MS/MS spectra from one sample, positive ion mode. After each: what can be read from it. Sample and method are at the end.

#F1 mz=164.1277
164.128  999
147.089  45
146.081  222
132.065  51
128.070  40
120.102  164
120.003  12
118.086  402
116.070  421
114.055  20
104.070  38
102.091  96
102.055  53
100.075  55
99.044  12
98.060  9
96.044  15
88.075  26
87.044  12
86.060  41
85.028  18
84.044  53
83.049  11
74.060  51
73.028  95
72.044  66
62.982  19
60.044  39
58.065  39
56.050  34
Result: Composition C7H18NO3+; not identified further. Confidence 1.00. tR 0.6 min.
Structure candidates for C7H18NO3 [M]+, most likely first: 32% tris(2-hydroxyethyl)-methylazanium, C[N+](CCO)(CCO)CCO; 68% none of these

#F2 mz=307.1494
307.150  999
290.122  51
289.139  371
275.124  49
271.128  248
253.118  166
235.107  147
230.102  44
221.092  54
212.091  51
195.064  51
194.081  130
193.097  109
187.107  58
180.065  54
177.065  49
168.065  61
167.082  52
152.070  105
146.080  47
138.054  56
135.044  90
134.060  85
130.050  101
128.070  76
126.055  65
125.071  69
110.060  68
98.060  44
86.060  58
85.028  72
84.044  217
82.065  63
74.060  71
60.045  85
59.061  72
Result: Likely formula C12H22N2O7 ([M+H]+, ion C12H23N2O7+). Confidence 0.95. tR 0.8 min.

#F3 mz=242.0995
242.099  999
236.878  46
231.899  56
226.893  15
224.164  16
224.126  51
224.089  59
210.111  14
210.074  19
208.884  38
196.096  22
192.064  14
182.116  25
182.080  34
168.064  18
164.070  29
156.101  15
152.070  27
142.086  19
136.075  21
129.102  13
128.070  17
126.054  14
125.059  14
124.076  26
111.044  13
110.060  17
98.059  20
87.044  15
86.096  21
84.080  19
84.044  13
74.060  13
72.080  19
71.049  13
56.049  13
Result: Likely formula C9H17NO5 ([M+Na]+, ion C9H17NNaO5+). Another ion of the same compound would help confirm this. Confidence 0.93. tR 1.0 min.

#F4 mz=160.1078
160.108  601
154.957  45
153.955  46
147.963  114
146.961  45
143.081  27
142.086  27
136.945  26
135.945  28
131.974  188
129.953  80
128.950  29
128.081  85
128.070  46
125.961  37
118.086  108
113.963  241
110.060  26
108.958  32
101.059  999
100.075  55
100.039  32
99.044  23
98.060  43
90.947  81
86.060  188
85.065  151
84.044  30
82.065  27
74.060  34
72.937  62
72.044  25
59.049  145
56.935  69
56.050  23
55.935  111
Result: Assigned ions: 101.059 C5H9O2+, 86.060 C4H8NO+. Likely formula C6H13N3O2 ([M+H]+, ion C6H14N3O2+). Class: Carboxylic acids and derivatives. Confidence 0.95. tR 1.1 min.
Structure candidates for C6H13N3O2 [M+H]+, most likely first: 31% Guanidinobutyric acid methyl ester, COC(=O)CCCNC(=N)N; 69% none of these

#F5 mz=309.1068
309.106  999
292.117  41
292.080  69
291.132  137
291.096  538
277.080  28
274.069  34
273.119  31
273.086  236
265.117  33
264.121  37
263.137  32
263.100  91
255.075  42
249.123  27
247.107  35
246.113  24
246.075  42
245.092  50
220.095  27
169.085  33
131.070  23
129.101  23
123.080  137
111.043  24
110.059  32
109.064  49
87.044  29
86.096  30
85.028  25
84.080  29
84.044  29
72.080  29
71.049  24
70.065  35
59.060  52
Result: Peaks explained: 292.080 C14H14NO6+, 291.096 C14H15N2O5+, 273.086 C14H13N2O4+, 123.080 C8H11O+, 109.064 C7H9O+, 59.060 C2H7N2+. Likely formula C14H16N2O6 ([M+H]+, ion C14H17N2O6+). Confidence 0.75. tR 1.7 min.
Structure candidates for C14H16N2O6 [M+H]+, most likely first: 19% Indicaxanthin, O=C([O-])C1=CC(=CC=[N+]2CCCC2C(=O)O)CC(C(=O)O)N1; 81% none of these

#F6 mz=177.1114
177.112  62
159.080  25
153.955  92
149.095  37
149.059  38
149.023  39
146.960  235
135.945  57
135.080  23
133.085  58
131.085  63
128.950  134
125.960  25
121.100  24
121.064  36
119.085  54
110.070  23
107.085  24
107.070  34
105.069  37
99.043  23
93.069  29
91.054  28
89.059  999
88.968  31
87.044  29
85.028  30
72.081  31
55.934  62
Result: Composition C8H17O4+; not identified further. Confidence 0.98. tR 1.8 min.

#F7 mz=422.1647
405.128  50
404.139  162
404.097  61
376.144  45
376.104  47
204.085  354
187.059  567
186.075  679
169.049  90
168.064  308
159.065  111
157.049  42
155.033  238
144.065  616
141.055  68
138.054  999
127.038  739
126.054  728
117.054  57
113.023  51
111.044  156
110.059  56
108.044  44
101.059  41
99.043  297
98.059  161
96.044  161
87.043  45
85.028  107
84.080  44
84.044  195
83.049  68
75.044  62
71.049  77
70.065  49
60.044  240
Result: Composition C17H28NO11+; not identified further. Confidence 1.00. tR 2.2 min.

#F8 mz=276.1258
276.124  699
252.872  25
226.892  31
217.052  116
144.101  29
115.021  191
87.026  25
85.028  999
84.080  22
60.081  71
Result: Best ion formula, uncertain: C12H22NO4S+. Confidence 0.88. tR 2.4 min.

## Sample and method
Source given for the study: environmental samples
Sample metadata: material: algae extract 5% in marine DOM; method: laboratory 16; extract: PPL solid-phase extraction
Project: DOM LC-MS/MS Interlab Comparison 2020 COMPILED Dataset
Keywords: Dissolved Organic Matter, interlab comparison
